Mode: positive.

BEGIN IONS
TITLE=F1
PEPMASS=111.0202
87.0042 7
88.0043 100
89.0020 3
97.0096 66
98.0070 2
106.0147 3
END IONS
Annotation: Unassigned. RT = 12.1 min

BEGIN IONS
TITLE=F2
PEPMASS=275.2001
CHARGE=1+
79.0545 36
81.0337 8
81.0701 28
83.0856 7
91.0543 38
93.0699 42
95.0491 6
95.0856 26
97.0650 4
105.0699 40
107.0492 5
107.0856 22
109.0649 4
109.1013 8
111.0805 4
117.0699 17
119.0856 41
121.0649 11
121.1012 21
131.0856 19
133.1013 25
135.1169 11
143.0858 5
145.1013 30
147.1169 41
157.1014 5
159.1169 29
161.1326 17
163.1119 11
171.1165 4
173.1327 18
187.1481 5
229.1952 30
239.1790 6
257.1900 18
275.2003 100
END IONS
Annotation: Composition C18H27O2+; not identified further. Class: Fatty Acyls. RT = 12.2 min.
Annotated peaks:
- m/z 275.2003 precursor
- m/z 257.1900 C18H25O+ loss of H2O
- m/z 239.1790 C18H23+ loss of 2 H2O
- m/z 229.1952 C17H25+ loss of CH2O2
- m/z 187.1481 C14H19+ loss of C4H8O2
- m/z 173.1327 C13H17+
- m/z 171.1165 C13H15+
- m/z 163.1119 C11H15O+
- m/z 161.1326 C12H17+
- m/z 159.1169 C12H15+
- m/z 157.1014 C12H13+
- m/z 147.1169 C11H15+
- m/z 145.1013 C11H13+
- m/z 143.0858 C11H11+
- m/z 135.1169 C10H15+
- m/z 133.1013 C10H13+
- m/z 131.0856 C10H11+
- m/z 121.1012 C9H13+
- m/z 121.0649 C8H9O+
- m/z 119.0856 C9H11+
- m/z 117.0699 C9H9+
- m/z 111.0805 C7H11O+
- m/z 109.1013 C8H13+
- m/z 109.0649 C7H9O+
- m/z 107.0856 C8H11+
- m/z 107.0492 C7H7O+
- m/z 105.0699 C8H9+
- m/z 97.0650 C6H9O+
- m/z 95.0856 C7H11+
- m/z 95.0491 C6H7O+
- m/z 93.0699 C7H9+
- m/z 91.0543 C7H7+
- m/z 83.0856 C6H11+
- m/z 81.0701 C6H9+
- m/z 81.0337 C5H5O+
- m/z 79.0545 C6H7+

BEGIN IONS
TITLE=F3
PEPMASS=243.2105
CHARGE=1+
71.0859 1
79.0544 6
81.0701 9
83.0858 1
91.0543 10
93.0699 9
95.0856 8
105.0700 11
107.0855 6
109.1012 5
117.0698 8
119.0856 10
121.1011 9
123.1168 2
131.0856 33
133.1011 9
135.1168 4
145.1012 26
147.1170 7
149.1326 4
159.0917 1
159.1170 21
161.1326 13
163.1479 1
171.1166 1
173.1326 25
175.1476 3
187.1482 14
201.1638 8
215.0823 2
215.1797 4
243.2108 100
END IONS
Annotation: Composition C18H27+; not identified further. RT = 12.2 min.
Annotated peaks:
- m/z 243.2108 precursor
- m/z 215.1797 C16H23+ loss of C2H4
- m/z 201.1638 C15H21+ loss of C3H6
- m/z 187.1482 C14H19+ loss of C4H8
- m/z 175.1476 C13H19+ loss of C5H8
- m/z 173.1326 C13H17+ loss of C5H10
- m/z 161.1326 C12H17+ loss of C6H10
- m/z 159.1170 C12H15+ loss of C6H12
- m/z 149.1326 C11H17+ loss of C7H10
- m/z 147.1170 C11H15+ loss of C7H12
- m/z 145.1012 C11H13+ loss of C7H14
- m/z 135.1168 C10H15+
- m/z 133.1011 C10H13+
- m/z 131.0856 C10H11+
- m/z 123.1168 C9H15+
- m/z 121.1011 C9H13+
- m/z 119.0856 C9H11+
- m/z 117.0698 C9H9+
- m/z 109.1012 C8H13+
- m/z 107.0855 C8H11+
- m/z 105.0700 C8H9+
- m/z 95.0856 C7H11+
- m/z 93.0699 C7H9+
- m/z 91.0543 C7H7+
- m/z 81.0701 C6H9+
- m/z 79.0544 C6H7+
Chance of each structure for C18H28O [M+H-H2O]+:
- CCC=CCC=CCC=CC=CC(O)CC=CCC (in silico) (0.04)
- CCC=CCC=CC=CC(O)CC=CCC=CCC (in silico) (0.03)
- CCC=CCC=CCC=CCC=CC=CC(O)CC (in silico) (0.03)
- none of these (0.90)

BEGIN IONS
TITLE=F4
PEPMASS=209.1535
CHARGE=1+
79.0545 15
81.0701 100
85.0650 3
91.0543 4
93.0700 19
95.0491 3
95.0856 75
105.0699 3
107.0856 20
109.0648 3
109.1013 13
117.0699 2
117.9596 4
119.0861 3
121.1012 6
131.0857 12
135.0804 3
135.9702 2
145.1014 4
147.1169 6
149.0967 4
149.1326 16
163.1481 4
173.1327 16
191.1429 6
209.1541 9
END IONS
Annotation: Composition C13H21O2+; not identified further. RT = 12.2 min.
Annotated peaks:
- m/z 209.1541 precursor
- m/z 191.1429 C13H19O+ loss of H2O
- m/z 173.1327 C13H17+ loss of 2 H2O
- m/z 163.1481 C12H19+ loss of CH2O2
- m/z 149.1326 C11H17+ loss of C2H4O2
- m/z 147.1169 C11H15+ loss of C2H6O2
- m/z 145.1014 C11H13+ loss of C2H8O2
- m/z 131.0857 C10H11+ loss of C3H10O2
- m/z 121.1012 C9H13+ loss of C4H8O2
- m/z 109.1013 C8H13+
- m/z 107.0856 C8H11+
- m/z 95.0856 C7H11+
- m/z 93.0700 C7H9+
- m/z 81.0701 C6H9+
- m/z 79.0545 C6H7+

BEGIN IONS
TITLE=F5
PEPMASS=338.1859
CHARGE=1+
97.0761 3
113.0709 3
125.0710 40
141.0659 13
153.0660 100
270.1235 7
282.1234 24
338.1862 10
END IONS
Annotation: Ion C20H24N3O2+, likely [M+H]+ of C20H23N3O2; structure open. RT = 12.2 min.
Annotated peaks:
- m/z 338.1862 precursor
- m/z 282.1234 C16H16N3O2+ loss of C4H8
- m/z 270.1235 C15H16N3O2+ loss of C5H8
- m/z 153.0660 C7H9N2O2+
- m/z 141.0659 C6H9N2O2+
- m/z 125.0710 C6H9N2O+
Chance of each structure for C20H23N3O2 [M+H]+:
- Astepyrazinol A, COc1nc(C)c(=O)[nH]c1Cc1c[nH]c2c(CC=C(C)C)cccc12 (0.50)
- none of these (0.50)

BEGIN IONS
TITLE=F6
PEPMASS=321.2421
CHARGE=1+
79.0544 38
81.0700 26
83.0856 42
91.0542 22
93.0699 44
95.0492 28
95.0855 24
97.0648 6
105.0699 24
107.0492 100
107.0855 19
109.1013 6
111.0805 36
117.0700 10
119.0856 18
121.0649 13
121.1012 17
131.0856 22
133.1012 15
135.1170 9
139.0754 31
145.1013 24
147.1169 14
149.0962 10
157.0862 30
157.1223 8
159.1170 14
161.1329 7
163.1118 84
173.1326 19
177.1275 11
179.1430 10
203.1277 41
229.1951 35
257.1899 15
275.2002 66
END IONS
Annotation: Ion C20H33O3+, likely [M+H]+ of C20H32O3; structure open. RT = 12.3 min.
Annotated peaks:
- m/z 275.2002 C18H27O2+ loss of C2H6O
- m/z 257.1899 C18H25O+ loss of C2H8O2
- m/z 229.1951 C17H25+ loss of C3H8O3
- m/z 179.1430 C12H19O+
- m/z 177.1275 C12H17O+
- m/z 173.1326 C13H17+
- m/z 163.1118 C11H15O+
- m/z 161.1329 C12H17+
- m/z 159.1170 C12H15+
- m/z 157.1223 C9H17O2+
- m/z 157.0862 C8H13O3+
- m/z 149.0962 C10H13O+
- m/z 147.1169 C11H15+
- m/z 145.1013 C11H13+
- m/z 139.0754 C8H11O2+
- m/z 135.1170 C10H15+
- m/z 133.1012 C10H13+
- m/z 131.0856 C10H11+
- m/z 121.1012 C9H13+
- m/z 121.0649 C8H9O+
- m/z 119.0856 C9H11+
- m/z 117.0700 C9H9+
- m/z 111.0805 C7H11O+
- m/z 109.1013 C8H13+
- m/z 107.0855 C8H11+
- m/z 107.0492 C7H7O+
- m/z 105.0699 C8H9+
- m/z 97.0648 C6H9O+
- m/z 95.0855 C7H11+
- m/z 95.0492 C6H7O+
- m/z 93.0699 C7H9+
- m/z 91.0542 C7H7+
- m/z 83.0856 C6H11+
- m/z 81.0700 C6H9+
- m/z 79.0544 C6H7+

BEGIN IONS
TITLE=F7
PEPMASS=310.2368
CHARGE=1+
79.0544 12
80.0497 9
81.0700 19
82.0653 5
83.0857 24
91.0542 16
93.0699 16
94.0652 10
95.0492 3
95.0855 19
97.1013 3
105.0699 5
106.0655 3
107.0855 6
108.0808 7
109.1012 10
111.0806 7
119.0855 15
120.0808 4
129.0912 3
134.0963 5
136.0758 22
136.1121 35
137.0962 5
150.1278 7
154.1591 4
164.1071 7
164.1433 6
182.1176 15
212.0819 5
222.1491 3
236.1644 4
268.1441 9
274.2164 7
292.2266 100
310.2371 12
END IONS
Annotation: Ion C18H32NO3+, likely [M+H]+ of C18H31NO3; structure open. RT = 12.3 min.
Annotated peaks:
- m/z 310.2371 precursor
- m/z 292.2266 C18H30NO2+ loss of H2O
- m/z 274.2164 C18H28NO+ loss of 2 H2O
- m/z 236.1644 C14H22NO2+ loss of C4H10O
- m/z 182.1176 C10H16NO2+
- m/z 164.1433 C11H18N+
- m/z 164.1071 C10H14NO+
- m/z 150.1278 C10H16N+
- m/z 137.0962 C9H13O+
- m/z 136.1121 C9H14N+
- m/z 136.0758 C8H10NO+
- m/z 134.0963 C9H12N+
- m/z 119.0855 C9H11+
- m/z 111.0806 C7H11O+
- m/z 109.1012 C8H13+
- m/z 108.0808 C7H10N+
- m/z 107.0855 C8H11+
- m/z 105.0699 C8H9+
- m/z 95.0855 C7H11+
- m/z 94.0652 C6H8N+
- m/z 93.0699 C7H9+
- m/z 91.0542 C7H7+
- m/z 83.0857 C6H11+
- m/z 82.0653 C5H8N+
- m/z 81.0700 C6H9+
- m/z 80.0497 C5H6N+
- m/z 79.0544 C6H7+
Chance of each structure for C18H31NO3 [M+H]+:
- 7-(2-hexyl-5-hydroxyiminocyclopenten-1-yl)heptanoic acid, CCCCCCC1=C(CCCCCCC(=O)O)C(=NO)CC1 (0.14)
- 6-[2-(2-ethyl-1-hydroxyhexyl)pyrrol-2-yl]hexanoic acid, CCCCC(CC)C(O)C1(CCCCCC(=O)O)C=CC=N1 (0.05)
- 6-[2-(1-hydroxyoctyl)pyrrol-2-yl]hexanoic acid, CCCCCCCC(O)C1(CCCCCC(=O)O)C=CC=N1 (0.04)
- none of these (0.77)

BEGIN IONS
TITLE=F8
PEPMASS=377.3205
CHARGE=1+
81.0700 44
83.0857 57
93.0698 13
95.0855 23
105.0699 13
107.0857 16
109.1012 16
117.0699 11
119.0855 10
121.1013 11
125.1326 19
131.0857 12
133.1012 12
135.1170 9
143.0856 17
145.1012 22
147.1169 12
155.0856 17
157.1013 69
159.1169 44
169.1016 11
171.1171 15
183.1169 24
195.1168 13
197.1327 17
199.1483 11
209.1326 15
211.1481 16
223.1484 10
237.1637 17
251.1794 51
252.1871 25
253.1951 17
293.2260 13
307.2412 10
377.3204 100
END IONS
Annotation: Composition C28H41+; not identified further. Class: Steroids and steroid derivatives. RT = 12.4 min.
Annotated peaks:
- m/z 377.3204 precursor
- m/z 307.2412 C23H31+ loss of C5H10
- m/z 293.2260 C22H29+ loss of C6H12
- m/z 253.1951 C19H25+
- m/z 252.1871 C19H24+•
- m/z 251.1794 C19H23+
- m/z 237.1637 C18H21+
- m/z 223.1484 C17H19+
- m/z 211.1481 C16H19+
- m/z 209.1326 C16H17+
- m/z 199.1483 C15H19+
- m/z 197.1327 C15H17+
- m/z 195.1168 C15H15+
- m/z 183.1169 C14H15+
- m/z 171.1171 C13H15+
- m/z 169.1016 C13H13+
- m/z 159.1169 C12H15+
- m/z 157.1013 C12H13+
- m/z 155.0856 C12H11+
- m/z 147.1169 C11H15+
- m/z 145.1012 C11H13+
- m/z 143.0856 C11H11+
- m/z 135.1170 C10H15+
- m/z 133.1012 C10H13+
- m/z 131.0857 C10H11+
- m/z 125.1326 C9H17+
- m/z 121.1013 C9H13+
- m/z 119.0855 C9H11+
- m/z 117.0699 C9H9+
- m/z 109.1012 C8H13+
- m/z 107.0857 C8H11+
- m/z 105.0699 C8H9+
- m/z 95.0855 C7H11+
- m/z 93.0698 C7H9+
- m/z 83.0857 C6H11+
- m/z 81.0700 C6H9+
Chance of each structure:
- CC(C)C(C)C=CC(C)C1CCC2C3=CC=C4C=CCCC4(C)C3=CCC21C as [M+H]+ (0.10)
- 1alpha-hydroxyvitamin D2, C=C1C(=CC=C2CCCC3(C)C2CCC3C(C)C=CC(C)C(C)C)CC(O)CC1O as [M+H-2H2O]+ (0.03)
- none of these (0.87)

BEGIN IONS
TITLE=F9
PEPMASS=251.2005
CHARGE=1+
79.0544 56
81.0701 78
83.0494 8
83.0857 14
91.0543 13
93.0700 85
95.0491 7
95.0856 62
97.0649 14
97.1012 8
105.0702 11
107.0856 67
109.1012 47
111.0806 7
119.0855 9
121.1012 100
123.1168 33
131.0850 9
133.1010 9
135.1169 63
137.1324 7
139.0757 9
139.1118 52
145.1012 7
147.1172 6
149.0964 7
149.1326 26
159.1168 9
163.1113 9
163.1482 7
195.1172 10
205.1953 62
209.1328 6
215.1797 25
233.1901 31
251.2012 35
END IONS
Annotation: Composition C16H27O2+; not identified further. RT = 12.4 min.
Annotated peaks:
- m/z 251.2012 precursor
- m/z 233.1901 C16H25O+ loss of H2O
- m/z 215.1797 C16H23+ loss of 2 H2O
- m/z 205.1953 C15H25+ loss of CH2O2
- m/z 163.1482 C12H19+ loss of C4H8O2
- m/z 163.1113 C11H15O+ loss of C5H12O
- m/z 149.1326 C11H17+
- m/z 149.0964 C10H13O+
- m/z 147.1172 C11H15+
- m/z 139.1118 C9H15O+
- m/z 139.0757 C8H11O2+
- m/z 137.1324 C10H17+
- m/z 135.1169 C10H15+
- m/z 133.1010 C10H13+
- m/z 131.0850 C10H11+
- m/z 123.1168 C9H15+
- m/z 121.1012 C9H13+
- m/z 119.0855 C9H11+
- m/z 111.0806 C7H11O+
- m/z 109.1012 C8H13+
- m/z 107.0856 C8H11+
- m/z 105.0702 C8H9+
- m/z 97.1012 C7H13+
- m/z 97.0649 C6H9O+
- m/z 95.0856 C7H11+
- m/z 95.0491 C6H7O+
- m/z 93.0700 C7H9+
- m/z 91.0543 C7H7+
- m/z 83.0857 C6H11+
- m/z 83.0494 C5H7O+
- m/z 81.0701 C6H9+
- m/z 79.0544 C6H7+

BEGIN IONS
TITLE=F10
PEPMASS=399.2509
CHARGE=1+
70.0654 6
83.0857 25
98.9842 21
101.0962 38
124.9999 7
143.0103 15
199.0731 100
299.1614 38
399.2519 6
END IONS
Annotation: Neutral formula C18H39O7P ([M+H]+); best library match Tri(butoxyethyl)phosphate, SMILES CCCCOCCOP(=O)(OCCOCCCC)OCCOCCCC. RT = 12.4 min.
Annotated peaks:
- m/z 399.2519 precursor
- m/z 299.1614 C12H28O6P+ (*OP(=O)(OCCOCCCC)OCCOCCCC)
- m/z 199.0731 C6H16O5P+
- m/z 143.0103 C2H8O5P+
- m/z 124.9999 C2H6O4P+
- m/z 101.0962 C6H13O+ (*CCOCCCC)
- m/z 98.9842 H4O4P+
- m/z 83.0857 C6H11+

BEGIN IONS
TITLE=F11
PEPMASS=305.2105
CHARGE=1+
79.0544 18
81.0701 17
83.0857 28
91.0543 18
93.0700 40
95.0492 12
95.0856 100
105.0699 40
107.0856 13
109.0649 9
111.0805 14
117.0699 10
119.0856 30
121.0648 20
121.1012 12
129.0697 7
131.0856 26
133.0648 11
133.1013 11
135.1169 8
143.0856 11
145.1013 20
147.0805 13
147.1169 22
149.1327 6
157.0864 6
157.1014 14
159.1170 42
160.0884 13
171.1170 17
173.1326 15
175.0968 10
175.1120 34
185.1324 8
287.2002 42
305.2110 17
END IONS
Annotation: Composition C19H29O3+; not identified further. RT = 12.5 min.
Annotated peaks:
- m/z 305.2110 precursor
- m/z 287.2002 C19H27O2+ loss of H2O
- m/z 185.1324 C14H17+
- m/z 175.1120 C12H15O+
- m/z 173.1326 C13H17+
- m/z 171.1170 C13H15+
- m/z 160.0884 C11H12O+•
- m/z 159.1170 C12H15+
- m/z 157.1014 C12H13+
- m/z 157.0864 C8H13O3+
- m/z 149.1327 C11H17+
- m/z 147.1169 C11H15+
- m/z 147.0805 C10H11O+
- m/z 145.1013 C11H13+
- m/z 143.0856 C11H11+
- m/z 135.1169 C10H15+
- m/z 133.1013 C10H13+
- m/z 133.0648 C9H9O+
- m/z 131.0856 C10H11+
- m/z 129.0697 C10H9+
- m/z 121.1012 C9H13+
- m/z 121.0648 C8H9O+
- m/z 119.0856 C9H11+
- m/z 117.0699 C9H9+
- m/z 111.0805 C7H11O+
- m/z 109.0649 C7H9O+
- m/z 107.0856 C8H11+
- m/z 105.0699 C8H9+
- m/z 95.0856 C7H11+
- m/z 95.0492 C6H7O+
- m/z 93.0700 C7H9+
- m/z 91.0543 C7H7+
- m/z 83.0857 C6H11+
- m/z 81.0701 C6H9+
- m/z 79.0544 C6H7+

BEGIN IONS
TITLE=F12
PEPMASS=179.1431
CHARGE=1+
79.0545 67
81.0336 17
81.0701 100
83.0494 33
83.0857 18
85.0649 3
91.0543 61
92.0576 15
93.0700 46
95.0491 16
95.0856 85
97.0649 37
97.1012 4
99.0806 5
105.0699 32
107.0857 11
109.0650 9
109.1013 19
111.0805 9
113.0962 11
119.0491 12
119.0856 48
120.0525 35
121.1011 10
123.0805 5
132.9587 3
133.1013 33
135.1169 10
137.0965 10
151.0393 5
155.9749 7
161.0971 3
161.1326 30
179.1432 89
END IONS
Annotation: Composition C12H19O+; not identified further. RT = 12.5 min.
Annotated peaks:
- m/z 179.1432 precursor
- m/z 161.1326 C12H17+ loss of H2O
- m/z 137.0965 C9H13O+ loss of C3H6
- m/z 135.1169 C10H15+ loss of C2H4O
- m/z 133.1013 C10H13+ loss of C2H6O
- m/z 123.0805 C8H11O+ loss of C4H8
- m/z 121.1011 C9H13+ loss of C3H6O
- m/z 119.0856 C9H11+ loss of C3H8O
- m/z 113.0962 C7H13O+ loss of C5H6
- m/z 111.0805 C7H11O+ loss of C5H8
- m/z 109.1013 C8H13+ loss of C4H6O
- m/z 109.0650 C7H9O+ loss of C5H10
- m/z 107.0857 C8H11+ loss of C4H8O
- m/z 105.0699 C8H9+ loss of C4H10O
- m/z 99.0806 C6H11O+ loss of C6H8
- m/z 97.0649 C6H9O+ loss of C6H10
- m/z 95.0856 C7H11+ loss of C5H8O
- m/z 95.0491 C6H7O+ loss of C6H12
- m/z 93.0700 C7H9+ loss of C5H10O
- m/z 91.0543 C7H7+ loss of C5H12O
- m/z 83.0857 C6H11+ loss of C6H8O
- m/z 83.0494 C5H7O+ loss of C7H12
- m/z 81.0701 C6H9+ loss of C6H10O
- m/z 81.0336 C5H5O+ loss of C7H14
- m/z 79.0545 C6H7+

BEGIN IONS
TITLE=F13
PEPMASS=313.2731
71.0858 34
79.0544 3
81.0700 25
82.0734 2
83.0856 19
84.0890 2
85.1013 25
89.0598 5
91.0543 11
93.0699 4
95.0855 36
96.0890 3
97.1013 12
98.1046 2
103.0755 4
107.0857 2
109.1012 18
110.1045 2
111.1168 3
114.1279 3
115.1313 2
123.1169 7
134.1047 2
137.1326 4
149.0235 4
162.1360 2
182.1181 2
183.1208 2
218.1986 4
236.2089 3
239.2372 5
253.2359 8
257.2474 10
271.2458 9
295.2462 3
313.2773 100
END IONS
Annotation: Not annotated. RT = 12.6 min

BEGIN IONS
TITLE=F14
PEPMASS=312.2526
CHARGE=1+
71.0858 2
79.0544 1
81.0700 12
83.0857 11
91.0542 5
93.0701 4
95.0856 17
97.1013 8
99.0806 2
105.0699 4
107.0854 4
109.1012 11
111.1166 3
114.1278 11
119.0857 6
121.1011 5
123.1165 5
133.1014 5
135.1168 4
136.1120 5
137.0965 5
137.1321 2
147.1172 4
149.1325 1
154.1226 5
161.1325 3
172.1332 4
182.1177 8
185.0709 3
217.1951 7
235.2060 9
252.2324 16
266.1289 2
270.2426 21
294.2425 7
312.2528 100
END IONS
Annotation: Composition C18H34NO3+; not identified further. RT = 12.6 min.
Annotated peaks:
- m/z 312.2528 precursor
- m/z 294.2425 C18H32NO2+ loss of H2O
- m/z 270.2426 C16H32NO2+ loss of C2H2O
- m/z 252.2324 C16H30NO+ loss of C2H4O2
- m/z 235.2060 C16H27O+ loss of C2H7NO2
- m/z 217.1951 C16H25+ loss of C2H9NO3
- m/z 182.1177 C10H16NO2+
- m/z 172.1332 C9H18NO2+
- m/z 161.1325 C12H17+
- m/z 154.1226 C9H16NO+
- m/z 149.1325 C11H17+
- m/z 147.1172 C11H15+
- m/z 137.1321 C10H17+
- m/z 137.0965 C9H13O+
- m/z 136.1120 C9H14N+
- m/z 135.1168 C10H15+
- m/z 133.1014 C10H13+
- m/z 123.1165 C9H15+
- m/z 121.1011 C9H13+
- m/z 119.0857 C9H11+
- m/z 114.1278 C7H16N+
- m/z 111.1166 C8H15+
- m/z 109.1012 C8H13+
- m/z 107.0854 C8H11+
- m/z 105.0699 C8H9+
- m/z 99.0806 C6H11O+
- m/z 97.1013 C7H13+
- m/z 95.0856 C7H11+
- m/z 93.0701 C7H9+
- m/z 91.0542 C7H7+
- m/z 83.0857 C6H11+
- m/z 81.0700 C6H9+
- m/z 79.0544 C6H7+
- m/z 71.0858 C5H11+

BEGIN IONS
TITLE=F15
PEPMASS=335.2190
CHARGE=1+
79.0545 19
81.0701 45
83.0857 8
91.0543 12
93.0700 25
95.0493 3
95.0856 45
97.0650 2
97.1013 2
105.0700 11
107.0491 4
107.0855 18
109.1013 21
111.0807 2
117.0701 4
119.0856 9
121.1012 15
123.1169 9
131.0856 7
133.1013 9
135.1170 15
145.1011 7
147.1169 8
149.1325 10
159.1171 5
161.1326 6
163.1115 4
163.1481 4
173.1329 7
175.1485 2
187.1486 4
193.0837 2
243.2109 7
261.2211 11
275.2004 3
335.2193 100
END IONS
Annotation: Ion C18H32NaO4+, likely [M+Na]+ of C18H32O4; structure open. RT = 12.6 min.
Annotated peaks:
- m/z 335.2193 precursor
- m/z 275.2004 C18H27O2+ loss of H5NaO2
- m/z 261.2211 C18H29O+ loss of H3NaO3
- m/z 243.2109 C18H27+ loss of H5NaO4
- m/z 193.0837 C9H14NaO3+
- m/z 175.1485 C13H19+
- m/z 173.1329 C13H17+
- m/z 163.1481 C12H19+
- m/z 163.1115 C11H15O+
- m/z 161.1326 C12H17+
- m/z 159.1171 C12H15+
- m/z 149.1325 C11H17+
- m/z 147.1169 C11H15+
- m/z 145.1011 C11H13+
- m/z 135.1170 C10H15+
- m/z 133.1013 C10H13+
- m/z 131.0856 C10H11+
- m/z 123.1169 C9H15+
- m/z 121.1012 C9H13+
- m/z 119.0856 C9H11+
- m/z 117.0701 C9H9+
- m/z 111.0807 C7H11O+
- m/z 109.1013 C8H13+
- m/z 107.0855 C8H11+
- m/z 107.0491 C7H7O+
- m/z 105.0700 C8H9+
- m/z 97.1013 C7H13+
- m/z 97.0650 C6H9O+
- m/z 95.0856 C7H11+
- m/z 95.0493 C6H7O+
- m/z 93.0700 C7H9+
- m/z 91.0543 C7H7+
- m/z 83.0857 C6H11+
- m/z 81.0701 C6H9+
- m/z 79.0545 C6H7+

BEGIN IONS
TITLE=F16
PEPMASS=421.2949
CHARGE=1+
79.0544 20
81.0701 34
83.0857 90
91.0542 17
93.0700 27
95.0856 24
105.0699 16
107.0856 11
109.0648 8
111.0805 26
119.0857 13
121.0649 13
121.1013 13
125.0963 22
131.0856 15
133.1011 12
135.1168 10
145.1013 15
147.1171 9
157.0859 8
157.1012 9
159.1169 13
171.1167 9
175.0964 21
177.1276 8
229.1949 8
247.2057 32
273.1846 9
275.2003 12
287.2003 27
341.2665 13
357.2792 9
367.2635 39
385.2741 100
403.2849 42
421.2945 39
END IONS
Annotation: Composition C25H41O5+; not identified further. RT = 12.6 min.
Annotated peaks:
- m/z 421.2945 precursor
- m/z 403.2849 C25H39O4+ loss of H2O
- m/z 385.2741 C25H37O3+ loss of 2 H2O
- m/z 367.2635 C25H35O2+ loss of 3 H2O
- m/z 357.2792 C24H37O2+ loss of CH2O2 + H2O
- m/z 287.2003 C19H27O2+
- m/z 275.2003 C18H27O2+
- m/z 273.1846 C18H25O2+
- m/z 247.2057 C17H27O+
- m/z 229.1949 C17H25+
- m/z 177.1276 C12H17O+
- m/z 175.0964 C8H15O4+
- m/z 171.1167 C13H15+
- m/z 159.1169 C12H15+
- m/z 157.1012 C12H13+
- m/z 157.0859 C8H13O3+
- m/z 147.1171 C11H15+
- m/z 145.1013 C11H13+
- m/z 135.1168 C10H15+
- m/z 133.1011 C10H13+
- m/z 131.0856 C10H11+
- m/z 125.0963 C8H13O+
- m/z 121.1013 C9H13+
- m/z 121.0649 C8H9O+
- m/z 119.0857 C9H11+
- m/z 111.0805 C7H11O+
- m/z 109.0648 C7H9O+
- m/z 107.0856 C8H11+
- m/z 105.0699 C8H9+
- m/z 95.0856 C7H11+
- m/z 93.0700 C7H9+
- m/z 91.0542 C7H7+
- m/z 83.0857 C6H11+
- m/z 81.0701 C6H9+
- m/z 79.0544 C6H7+

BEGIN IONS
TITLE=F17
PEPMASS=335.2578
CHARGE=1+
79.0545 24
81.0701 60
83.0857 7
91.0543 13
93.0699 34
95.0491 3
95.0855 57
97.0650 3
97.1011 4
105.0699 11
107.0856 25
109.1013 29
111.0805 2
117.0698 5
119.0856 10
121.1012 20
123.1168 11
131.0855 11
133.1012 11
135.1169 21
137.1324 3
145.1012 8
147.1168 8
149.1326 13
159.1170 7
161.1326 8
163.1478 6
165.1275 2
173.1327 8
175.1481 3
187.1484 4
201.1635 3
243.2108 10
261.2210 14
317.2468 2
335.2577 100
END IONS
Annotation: Composition C21H35O3+; not identified further. RT = 12.8 min.
Annotated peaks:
- m/z 335.2577 precursor
- m/z 317.2468 C21H33O2+ loss of H2O
- m/z 261.2210 C18H29O+ loss of C3H6O2
- m/z 243.2108 C18H27+ loss of C3H8O3
- m/z 201.1635 C15H21+
- m/z 187.1484 C14H19+
- m/z 175.1481 C13H19+
- m/z 173.1327 C13H17+
- m/z 163.1478 C12H19+
- m/z 161.1326 C12H17+
- m/z 159.1170 C12H15+
- m/z 149.1326 C11H17+
- m/z 147.1168 C11H15+
- m/z 145.1012 C11H13+
- m/z 137.1324 C10H17+
- m/z 135.1169 C10H15+
- m/z 133.1012 C10H13+
- m/z 131.0855 C10H11+
- m/z 123.1168 C9H15+
- m/z 121.1012 C9H13+
- m/z 119.0856 C9H11+
- m/z 117.0698 C9H9+
- m/z 109.1013 C8H13+
- m/z 107.0856 C8H11+
- m/z 105.0699 C8H9+
- m/z 97.1011 C7H13+
- m/z 97.0650 C6H9O+
- m/z 95.0855 C7H11+
- m/z 95.0491 C6H7O+
- m/z 93.0699 C7H9+
- m/z 91.0543 C7H7+
- m/z 83.0857 C6H11+
- m/z 81.0701 C6H9+
- m/z 79.0545 C6H7+

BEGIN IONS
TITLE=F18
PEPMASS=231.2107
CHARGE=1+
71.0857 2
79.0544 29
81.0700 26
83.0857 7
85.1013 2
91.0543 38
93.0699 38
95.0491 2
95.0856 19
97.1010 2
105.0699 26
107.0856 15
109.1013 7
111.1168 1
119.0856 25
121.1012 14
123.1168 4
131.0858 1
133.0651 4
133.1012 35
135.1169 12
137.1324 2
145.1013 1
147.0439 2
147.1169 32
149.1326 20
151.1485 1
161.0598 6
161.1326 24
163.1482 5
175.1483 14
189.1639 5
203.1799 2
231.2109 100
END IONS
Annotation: Composition C17H27+; not identified further. RT = 12.8 min.
Annotated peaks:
- m/z 231.2109 precursor
- m/z 203.1799 C15H23+ loss of C2H4
- m/z 189.1639 C14H21+ loss of C3H6
- m/z 175.1483 C13H19+ loss of C4H8
- m/z 163.1482 C12H19+ loss of C5H8
- m/z 161.1326 C12H17+ loss of C5H10
- m/z 149.1326 C11H17+ loss of C6H10
- m/z 147.1169 C11H15+ loss of C6H12
- m/z 137.1324 C10H17+ loss of C7H10
- m/z 135.1169 C10H15+ loss of C7H12
- m/z 133.1012 C10H13+ loss of C7H14
- m/z 123.1168 C9H15+
- m/z 121.1012 C9H13+
- m/z 119.0856 C9H11+
- m/z 109.1013 C8H13+
- m/z 107.0856 C8H11+
- m/z 105.0699 C8H9+
- m/z 97.1010 C7H13+
- m/z 95.0856 C7H11+
- m/z 93.0699 C7H9+
- m/z 91.0543 C7H7+
- m/z 85.1013 C6H13+
- m/z 83.0857 C6H11+
- m/z 81.0700 C6H9+
- m/z 79.0544 C6H7+
- m/z 71.0857 C5H11+

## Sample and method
Organism or sample type: Ampelomyces
MS platform: Q Exactive
Method: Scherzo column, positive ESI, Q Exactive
Extract: methanol-water (1:1)
Time: 24 h
Material: fungal Mycelia
Study: Tomato Endophyte Positive Mode
Tags: Tomato, Endophyte
MassIVE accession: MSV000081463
